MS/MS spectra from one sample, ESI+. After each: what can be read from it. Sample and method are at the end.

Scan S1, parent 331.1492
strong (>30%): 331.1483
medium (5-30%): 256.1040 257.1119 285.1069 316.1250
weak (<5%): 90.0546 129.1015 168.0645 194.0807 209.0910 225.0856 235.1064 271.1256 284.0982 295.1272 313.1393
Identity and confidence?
C14H23N2O7+; most likely C14H22N2O7 as [M+H]+. No structure assigned. Likely class: Carboxylic acids and derivatives. Eluted at 2.2 min.
Peaks:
- 331.1483 precursor
- 316.1250 C13H20N2O7+•
- 295.1272 C14H19N2O5+ (2 H2O lost)
- 285.1069 C12H17N2O6+ (C2H6O lost)
- 257.1119 C11H17N2O5+ (C3H6O2 lost)
- 256.1040 C11H16N2O5+•
- 235.1064 C12H15N2O3+ (C2H8O4 lost)
- 225.0856 C10H13N2O4+
- 209.0910 C10H13N2O3+
- 194.0807 C10H12NO3+
- 168.0645 C8H10NO3+
- 129.1015 C6H13N2O+
- 90.0546 C3H8NO2+

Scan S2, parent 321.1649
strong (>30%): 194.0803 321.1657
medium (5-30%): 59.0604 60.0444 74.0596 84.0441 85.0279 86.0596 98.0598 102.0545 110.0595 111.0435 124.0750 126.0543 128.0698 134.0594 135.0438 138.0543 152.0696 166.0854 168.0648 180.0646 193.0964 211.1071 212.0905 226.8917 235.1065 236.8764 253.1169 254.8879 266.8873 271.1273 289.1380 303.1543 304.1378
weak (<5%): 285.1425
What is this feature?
C13H25N2O7+; most likely C13H24N2O7 as [M+H]+. No structure assigned. Eluted at 2.2 min.
Peaks:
- 321.1657 precursor
- 304.1378 C13H22NO7+ (NH3 lost)
- 303.1543 C13H23N2O6+ (H2O lost)
- 289.1380 C12H21N2O6+ (CH4O lost)
- 285.1425 C13H21N2O5+ (2 H2O lost)
- 271.1273 C12H19N2O5+ (CH6O2 lost)
- 253.1169 C12H17N2O4+ (CH8O3 lost)
- 235.1065 C12H15N2O3+ (CH10O4 lost)
- 212.0905 C10H14NO4+
- 211.1071 C10H15N2O3+
- 194.0803 C10H12NO3+
- 193.0964 C10H13N2O2+
- 168.0648 C8H10NO3+
- 166.0854 C9H12NO2+
- 152.0696 C8H10NO2+
- 138.0543 C7H8NO2+
- 135.0438 C8H7O2+
- 134.0594 C8H8NO+
- 128.0698 C6H10NO2+
- 126.0543 C6H8NO2+
- 124.0750 C7H10NO+
- 111.0435 C6H7O2+
- 110.0595 C6H8NO+
- 102.0545 C4H8NO2+
- 98.0598 C5H8NO+
- 86.0596 C4H8NO+
- 85.0279 C4H5O2+
- 84.0441 C4H6NO+
- 74.0596 C3H8NO+
- 60.0444 C2H6NO+
- 59.0604 C2H7N2+

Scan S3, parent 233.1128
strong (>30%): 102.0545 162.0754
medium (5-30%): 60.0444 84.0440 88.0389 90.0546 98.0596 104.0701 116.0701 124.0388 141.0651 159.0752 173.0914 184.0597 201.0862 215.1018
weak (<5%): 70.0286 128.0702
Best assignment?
C9H17N2O5+; most likely C9H16N2O5 as [M+H]+. No structure assigned. Likely class: Carboxylic acids and derivatives. Eluted at 2.3 min.
Peaks:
- 215.1018 C9H15N2O4+ (H2O lost)
- 201.0862 C8H13N2O4+ (CH4O lost)
- 184.0597 C8H10NO4+ (CH7NO lost)
- 173.0914 C7H13N2O3+ (C2H4O2 lost)
- 162.0754 C6H12NO4+ (C3H5NO lost)
- 159.0752 C6H11N2O3+ (C3H6O2 lost)
- 141.0651 C6H9N2O2+ (C3H8O3 lost)
- 128.0702 C6H10NO2+
- 124.0388 C6H6NO2+
- 116.0701 C5H10NO2+
- 104.0701 C4H10NO2+
- 102.0545 C4H8NO2+
- 98.0596 C5H8NO+
- 90.0546 C3H8NO2+
- 88.0389 C3H6NO2+
- 84.0440 C4H6NO+
- 70.0286 C3H4NO+
- 60.0444 C2H6NO+

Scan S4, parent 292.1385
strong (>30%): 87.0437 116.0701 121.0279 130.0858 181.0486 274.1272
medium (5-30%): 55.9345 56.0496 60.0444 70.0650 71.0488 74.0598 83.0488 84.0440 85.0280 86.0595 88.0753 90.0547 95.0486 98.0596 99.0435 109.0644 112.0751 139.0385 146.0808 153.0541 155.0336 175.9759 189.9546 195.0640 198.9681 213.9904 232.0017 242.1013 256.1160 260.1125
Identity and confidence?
Composition C12H22NO7+; not identified further. Eluted at 2.3 min.
Peaks:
- 274.1272 C12H20NO6+ (H2O lost)
- 260.1125 C11H18NO6+ (CH4O lost)
- 256.1160 C12H18NO5+ (2 H2O lost)
- 242.1013 C11H16NO5+ (CH6O2 lost)
- 195.0640 C10H11O4+ (C2H11NO3 lost)
- 181.0486 C9H9O4+
- 155.0336 C7H7O4+
- 153.0541 C8H9O3+
- 146.0808 C6H12NO3+
- 139.0385 C7H7O3+
- 130.0858 C6H12NO2+
- 121.0279 C7H5O2+
- 116.0701 C5H10NO2+
- 112.0751 C6H10NO+
- 109.0644 C7H9O+
- 99.0435 C5H7O2+
- 98.0596 C5H8NO+
- 95.0486 C6H7O+
- 90.0547 C3H8NO2+
- 88.0753 C4H10NO+
- 87.0437 C4H7O2+
- 86.0595 C4H8NO+
- 85.0280 C4H5O2+
- 84.0440 C4H6NO+
- 83.0488 C5H7O+
- 74.0598 C3H8NO+
- 71.0488 C4H7O+
- 70.0650 C4H8N+
- 60.0444 C2H6NO+
- 56.0496 C3H6N+

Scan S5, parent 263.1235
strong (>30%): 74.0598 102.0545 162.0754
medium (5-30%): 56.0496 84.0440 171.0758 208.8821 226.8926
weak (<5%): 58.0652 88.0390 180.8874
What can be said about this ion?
C10H19N2O6+; most likely C10H18N2O6 as [M+H]+. No structure assigned. Eluted at 2.4 min.
Peaks:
- 171.0758 C7H11N2O3+ (C3H8O3 lost)
- 162.0754 C6H12NO4+
- 102.0545 C4H8NO2+
- 88.0390 C3H6NO2+
- 84.0440 C4H6NO+
- 74.0598 C3H8NO+
- 58.0652 C3H8N+
- 56.0496 C3H6N+

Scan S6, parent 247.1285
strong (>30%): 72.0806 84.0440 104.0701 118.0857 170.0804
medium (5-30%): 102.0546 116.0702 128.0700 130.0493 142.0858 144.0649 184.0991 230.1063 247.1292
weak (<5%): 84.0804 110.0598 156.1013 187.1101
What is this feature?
C10H19N2O5+; most likely C10H18N2O5 as [M+H]+. No structure assigned. Likely class: Carboxylic acids and derivatives. Eluted at 2.5 min.
Peaks:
- 247.1292 precursor
- 170.0804 C8H12NO3+ (C2H7NO2 lost)
- 156.1013 C8H14NO2+ (C2H5NO3 lost)
- 144.0649 C6H10NO3+
- 142.0858 C7H12NO2+
- 130.0493 C5H8NO3+
- 128.0700 C6H10NO2+
- 118.0857 C5H12NO2+
- 116.0702 C5H10NO2+
- 110.0598 C6H8NO+
- 104.0701 C4H10NO2+
- 102.0546 C4H8NO2+
- 84.0804 C5H10N+
- 84.0440 C4H6NO+
- 72.0806 C4H10N+

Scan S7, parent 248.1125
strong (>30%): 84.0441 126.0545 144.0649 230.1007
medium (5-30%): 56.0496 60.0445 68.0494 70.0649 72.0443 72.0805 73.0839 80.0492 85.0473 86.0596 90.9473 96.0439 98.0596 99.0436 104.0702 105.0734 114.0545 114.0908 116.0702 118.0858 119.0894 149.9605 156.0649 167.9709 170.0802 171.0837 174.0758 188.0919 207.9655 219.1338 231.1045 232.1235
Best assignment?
Composition C10H18NO6+; not identified further. Eluted at 2.5 min.
Peaks:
- 230.1007 C10H16NO5+ (H2O lost)
- 188.0919 C8H14NO4+ (C2H4O2 lost)
- 174.0758 C7H12NO4+ (C3H6O2 lost)
- 170.0802 C8H12NO3+ (C2H6O3 lost)
- 156.0649 C7H10NO3+ (C3H8O3 lost)
- 144.0649 C6H10NO3+
- 126.0545 C6H8NO2+
- 118.0858 C5H12NO2+
- 116.0702 C5H10NO2+
- 114.0908 C6H12NO+
- 114.0545 C5H8NO2+
- 104.0702 C4H10NO2+
- 99.0436 C5H7O2+
- 98.0596 C5H8NO+
- 96.0439 C5H6NO+
- 86.0596 C4H8NO+
- 84.0441 C4H6NO+
- 80.0492 C5H6N+
- 72.0805 C4H10N+
- 72.0443 C3H6NO+
- 70.0649 C4H8N+
- 68.0494 C4H6N+
- 60.0445 C2H6NO+
- 56.0496 C3H6N+

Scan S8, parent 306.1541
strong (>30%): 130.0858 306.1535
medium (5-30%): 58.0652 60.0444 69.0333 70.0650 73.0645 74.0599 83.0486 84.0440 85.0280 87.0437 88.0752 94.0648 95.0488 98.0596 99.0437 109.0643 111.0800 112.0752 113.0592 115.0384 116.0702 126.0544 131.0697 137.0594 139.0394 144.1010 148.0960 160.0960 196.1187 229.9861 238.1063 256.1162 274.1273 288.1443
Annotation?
Composition C13H24NO7+; not identified further. Eluted at 2.6 min.
Peaks:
- 306.1535 precursor
- 274.1273 C12H20NO6+ (CH4O lost)
- 256.1162 C12H18NO5+ (CH6O2 lost)
- 238.1063 C12H16NO4+ (CH8O3 lost)
- 160.0960 C7H14NO3+
- 148.0960 C6H14NO3+
- 144.1010 C7H14NO2+
- 139.0394 C7H7O3+
- 137.0594 C8H9O2+
- 131.0697 C6H11O3+
- 130.0858 C6H12NO2+
- 126.0544 C6H8NO2+
- 116.0702 C5H10NO2+
- 115.0384 C5H7O3+
- 113.0592 C6H9O2+
- 112.0752 C6H10NO+
- 111.0800 C7H11O+
- 109.0643 C7H9O+
- 99.0437 C5H7O2+
- 98.0596 C5H8NO+
- 95.0488 C6H7O+
- 94.0648 C6H8N+
- 88.0752 C4H10NO+
- 87.0437 C4H7O2+
- 85.0280 C4H5O2+
- 84.0440 C4H6NO+
- 83.0486 C5H7O+
- 74.0599 C3H8NO+
- 73.0645 C4H9O+
- 70.0650 C4H8N+
- 69.0333 C4H5O+
- 60.0444 C2H6NO+
- 58.0652 C3H8N+

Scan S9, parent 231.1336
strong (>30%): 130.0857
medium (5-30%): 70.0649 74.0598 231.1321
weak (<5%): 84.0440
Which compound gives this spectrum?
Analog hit: H-thr-pro-oh | CC(O)C(N)C(=O)N1CCCC1C(=O)O | [M+H]+ | delta +14.0157 | +CH2. Likely C10H18N2O4, observed as [M+H]+. Suggests one more CH2 (methylated form or homolog). Treat the relationship as a lead only. Eluted at 2.6 min.
Peaks:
- 231.1321 precursor
- 130.0857 C6H12NO2+
- 84.0440 C4H6NO+
- 74.0598 C3H8NO+
- 70.0649 C4H8N+

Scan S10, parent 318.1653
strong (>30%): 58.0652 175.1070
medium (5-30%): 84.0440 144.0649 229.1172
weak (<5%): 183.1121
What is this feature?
C13H24N3O6+; most likely C13H23N3O6 as [M+H]+. No structure assigned. Eluted at 2.6 min.
Peaks:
- 229.1172 C10H17N2O4+ (C3H7NO2 lost)
- 183.1121 C9H15N2O2+
- 175.1070 C7H15N2O3+
- 144.0649 C6H10NO3+
- 84.0440 C4H6NO+
- 58.0652 C3H8N+

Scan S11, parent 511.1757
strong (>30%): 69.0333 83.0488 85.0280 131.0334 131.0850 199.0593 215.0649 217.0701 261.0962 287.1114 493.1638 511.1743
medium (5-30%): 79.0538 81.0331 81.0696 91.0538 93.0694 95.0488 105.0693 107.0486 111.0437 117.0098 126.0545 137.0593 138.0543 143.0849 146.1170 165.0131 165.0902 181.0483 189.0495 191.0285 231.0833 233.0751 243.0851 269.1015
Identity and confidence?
Precursor ion composition C19H31N2O14+; no structure assigned. Eluted at 2.7 min.
Peaks:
- 511.1743 precursor
- 493.1638 C19H29N2O13+ (H2O lost)
- 287.1114 C13H19O7+
- 269.1015 C13H17O6+
- 261.0962 C11H17O7+
- 243.0851 C11H15O6+
- 233.0751 C8H13N2O6+
- 217.0701 C9H13O6+
- 215.0649 C8H11N2O5+
- 199.0593 C9H11O5+
- 191.0285 C5H7N2O6+
- 189.0495 C6H9N2O5+
- 181.0483 C9H9O4+
- 165.0902 C10H13O2+
- 165.0131 C3H5N2O6+
- 146.1170 C7H16NO2+
- 143.0849 C11H11+
- 138.0543 C7H8NO2+
- 137.0593 C8H9O2+
- 131.0850 C10H11+
- 131.0334 C5H7O4+
- 126.0545 C6H8NO2+
- 111.0437 C6H7O2+
- 107.0486 C7H7O+
- 105.0693 C8H9+
- 95.0488 C6H7O+
- 93.0694 C7H9+
- 91.0538 C7H7+
- 85.0280 C4H5O2+
- 83.0488 C5H7O+
- 81.0696 C6H9+
- 81.0331 C5H5O+
- 79.0538 C6H7+
- 69.0333 C4H5O+

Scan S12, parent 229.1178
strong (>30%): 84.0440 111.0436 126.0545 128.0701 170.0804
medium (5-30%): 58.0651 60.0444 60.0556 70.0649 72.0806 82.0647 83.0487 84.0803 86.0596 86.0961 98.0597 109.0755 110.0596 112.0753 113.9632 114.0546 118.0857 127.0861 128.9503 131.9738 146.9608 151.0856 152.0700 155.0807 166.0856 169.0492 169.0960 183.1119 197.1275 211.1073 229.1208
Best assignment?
Composition C10H17N2O4+; not identified further. Eluted at 2.7 min.
Structure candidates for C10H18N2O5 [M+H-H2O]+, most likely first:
- CC(=O)NC1C(O)OC(C)C(O)C1NC(C)=O (0.07)
- 2,4-diacetamido-2,4,6-trideoxy-altrose, CC(=O)NC1C(C)OC(O)C(NC(C)=O)C1O (0.05)
- not listed (0.88)
Peaks:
- 211.1073 C10H15N2O3+ (H2O lost)
- 183.1119 C9H15N2O2+ (CH2O2 lost)
- 170.0804 C8H12NO3+ (C2H5NO lost)
- 169.0960 C8H13N2O2+ (C2H4O2 lost)
- 169.0492 C8H9O4+ (C2H8N2 lost)
- 166.0856 C9H12NO2+ (CH5NO2 lost)
- 155.0807 C7H11N2O2+ (C3H6O2 lost)
- 152.0700 C8H10NO2+ (C2H7NO2 lost)
- 151.0856 C8H11N2O+ (C2H6O3 lost)
- 128.0701 C6H10NO2+
- 127.0861 C6H11N2O+
- 126.0545 C6H8NO2+
- 118.0857 C5H12NO2+
- 114.0546 C5H8NO2+
- 112.0753 C6H10NO+
- 111.0436 C6H7O2+
- 110.0596 C6H8NO+
- 109.0755 C6H9N2+
- 98.0597 C5H8NO+
- 86.0961 C5H12N+
- 86.0596 C4H8NO+
- 84.0803 C5H10N+
- 84.0440 C4H6NO+
- 83.0487 C5H7O+
- 82.0647 C5H8N+
- 72.0806 C4H10N+
- 70.0649 C4H8N+
- 60.0444 C2H6NO+
- 58.0651 C3H8N+

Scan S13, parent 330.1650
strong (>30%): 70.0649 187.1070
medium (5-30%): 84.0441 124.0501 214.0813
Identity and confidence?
C14H24N3O6+; most likely C14H23N3O6 as [M+H]+. No structure assigned. Eluted at 2.8 min.
Peaks:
- 214.0813 C8H12N3O4+
- 187.1070 C8H15N2O3+
- 124.0501 C5H6N3O+
- 84.0441 C4H6NO+
- 70.0649 C4H8N+

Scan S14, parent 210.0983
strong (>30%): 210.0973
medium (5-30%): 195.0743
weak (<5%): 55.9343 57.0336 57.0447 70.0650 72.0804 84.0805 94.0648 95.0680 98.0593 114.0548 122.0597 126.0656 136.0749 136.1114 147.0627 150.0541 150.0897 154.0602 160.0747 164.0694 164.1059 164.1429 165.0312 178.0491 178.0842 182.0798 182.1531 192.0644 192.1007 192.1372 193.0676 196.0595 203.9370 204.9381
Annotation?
C8H12N5O2+; most likely C8H11N5O2 as [M+H]+. No structure assigned. Eluted at 2.8 min.
Peaks:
- 210.0973 precursor
- 195.0743 C7H9N5O2+•
- 154.0602 C6H8N3O2+ (C2H4N2 lost)
- 150.0897 C7H10N4+•
- 126.0656 C5H8N3O+ (C3H4N2O lost)
- 114.0548 C5H8NO2+ (C3H4N4 lost)
- 98.0593 C5H8NO+
- 94.0648 C6H8N+
- 84.0805 C5H10N+
- 72.0804 C4H10N+
- 70.0650 C4H8N+
- 57.0447 C2H5N2+
- 57.0336 C3H5O+

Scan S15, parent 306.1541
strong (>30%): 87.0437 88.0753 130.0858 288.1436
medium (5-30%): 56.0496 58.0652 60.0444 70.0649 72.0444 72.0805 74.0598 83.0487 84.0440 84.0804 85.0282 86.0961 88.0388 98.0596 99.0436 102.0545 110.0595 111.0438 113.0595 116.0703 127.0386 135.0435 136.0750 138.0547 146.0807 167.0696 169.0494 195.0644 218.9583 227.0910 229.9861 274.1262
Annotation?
Composition C13H24NO7+; not identified further. Eluted at 2.9 min.
Peaks:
- 288.1436 C13H22NO6+ (H2O lost)
- 227.0910 C11H15O5+ (C2H9NO2 lost)
- 195.0644 C10H11O4+
- 167.0696 C9H11O3+
- 146.0807 C6H12NO3+
- 138.0547 C7H8NO2+
- 136.0750 C8H10NO+
- 135.0435 C8H7O2+
- 130.0858 C6H12NO2+
- 127.0386 C6H7O3+
- 116.0703 C5H10NO2+
- 113.0595 C6H9O2+
- 111.0438 C6H7O2+
- 110.0595 C6H8NO+
- 102.0545 C4H8NO2+
- 99.0436 C5H7O2+
- 98.0596 C5H8NO+
- 88.0753 C4H10NO+
- 88.0388 C3H6NO2+
- 87.0437 C4H7O2+
- 86.0961 C5H12N+
- 85.0282 C4H5O2+
- 84.0804 C5H10N+
- 84.0440 C4H6NO+
- 83.0487 C5H7O+
- 74.0598 C3H8NO+
- 72.0805 C4H10N+
- 72.0444 C3H6NO+
- 70.0649 C4H8N+
- 60.0444 C2H6NO+
- 58.0652 C3H8N+
- 56.0496 C3H6N+

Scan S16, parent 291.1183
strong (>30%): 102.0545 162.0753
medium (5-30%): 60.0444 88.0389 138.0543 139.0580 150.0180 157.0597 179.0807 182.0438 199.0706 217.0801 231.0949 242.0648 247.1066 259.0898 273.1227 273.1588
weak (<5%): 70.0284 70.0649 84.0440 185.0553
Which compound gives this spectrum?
C11H19N2O7+; most likely C11H18N2O7 as [M+H]+. No structure assigned. Likely class: Carboxylic acids and derivatives. Eluted at 2.9 min.
Peaks:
- 242.0648 C10H12NO6+ (CH7NO lost)
- 217.0801 C8H13N2O5+ (C3H6O2 lost)
- 199.0706 C8H11N2O4+ (C3H8O3 lost)
- 185.0553 C7H9N2O4+
- 182.0438 C8H8NO4+
- 179.0807 C9H11N2O2+
- 162.0753 C6H12NO4+
- 157.0597 C6H9N2O3+
- 150.0180 C7H4NO3+
- 138.0543 C7H8NO2+
- 102.0545 C4H8NO2+
- 88.0389 C3H6NO2+
- 84.0440 C4H6NO+
- 70.0649 C4H8N+
- 70.0284 C3H4NO+
- 60.0444 C2H6NO+

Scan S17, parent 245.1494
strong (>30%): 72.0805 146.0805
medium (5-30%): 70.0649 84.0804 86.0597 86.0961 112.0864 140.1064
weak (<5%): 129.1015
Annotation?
C11H21N2O4+; most likely C11H20N2O4 as [M+H]+. No structure assigned. Eluted at 2.9 min.
Peaks:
- 146.0805 C6H12NO3+ (C5H9NO lost)
- 140.1064 C8H14NO+
- 129.1015 C6H13N2O+
- 86.0961 C5H12N+
- 86.0597 C4H8NO+
- 84.0804 C5H10N+
- 72.0805 C4H10N+
- 70.0649 C4H8N+

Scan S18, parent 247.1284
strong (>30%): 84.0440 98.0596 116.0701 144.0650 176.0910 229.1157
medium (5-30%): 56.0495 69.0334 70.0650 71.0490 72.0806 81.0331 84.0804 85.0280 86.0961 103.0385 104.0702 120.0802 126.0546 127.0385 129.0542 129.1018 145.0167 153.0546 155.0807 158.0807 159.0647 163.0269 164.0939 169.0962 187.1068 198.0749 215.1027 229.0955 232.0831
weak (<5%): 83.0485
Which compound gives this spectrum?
C10H19N2O5+; most likely C10H18N2O5 as [M+H]+. No structure assigned. Likely class: Carboxylic acids and derivatives. Eluted at 2.9 min.
Peaks:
- 215.1027 C9H15N2O4+ (CH4O lost)
- 198.0749 C9H12NO4+ (CH7NO lost)
- 187.1068 C8H15N2O3+ (C2H4O2 lost)
- 176.0910 C7H14NO4+ (C3H5NO lost)
- 169.0962 C8H13N2O2+ (C2H6O3 lost)
- 159.0647 C7H11O4+ (C3H8N2O lost)
- 158.0807 C7H12NO3+ (C3H7NO2 lost)
- 155.0807 C7H11N2O2+ (C3H8O3 lost)
- 153.0546 C8H9O3+ (C2H10N2O2 lost)
- 144.0650 C6H10NO3+
- 129.1018 C6H13N2O+
- 129.0542 C6H9O3+
- 127.0385 C6H7O3+
- 126.0546 C6H8NO2+
- 120.0802 C8H10N+
- 116.0701 C5H10NO2+
- 104.0702 C4H10NO2+
- 103.0385 C4H7O3+
- 98.0596 C5H8NO+
- 86.0961 C5H12N+
- 85.0280 C4H5O2+
- 84.0804 C5H10N+
- 84.0440 C4H6NO+
- 83.0485 C5H7O+
- 81.0331 C5H5O+
- 72.0806 C4H10N+
- 71.0490 C4H7O+
- 70.0650 C4H8N+
- 69.0334 C4H5O+
- 56.0495 C3H6N+

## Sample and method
Source given for the study: environmental samples
Sample metadata: extract: PPL solid-phase extraction; method: laboratory 16; material: algae extract 45% in marine DOM
Title: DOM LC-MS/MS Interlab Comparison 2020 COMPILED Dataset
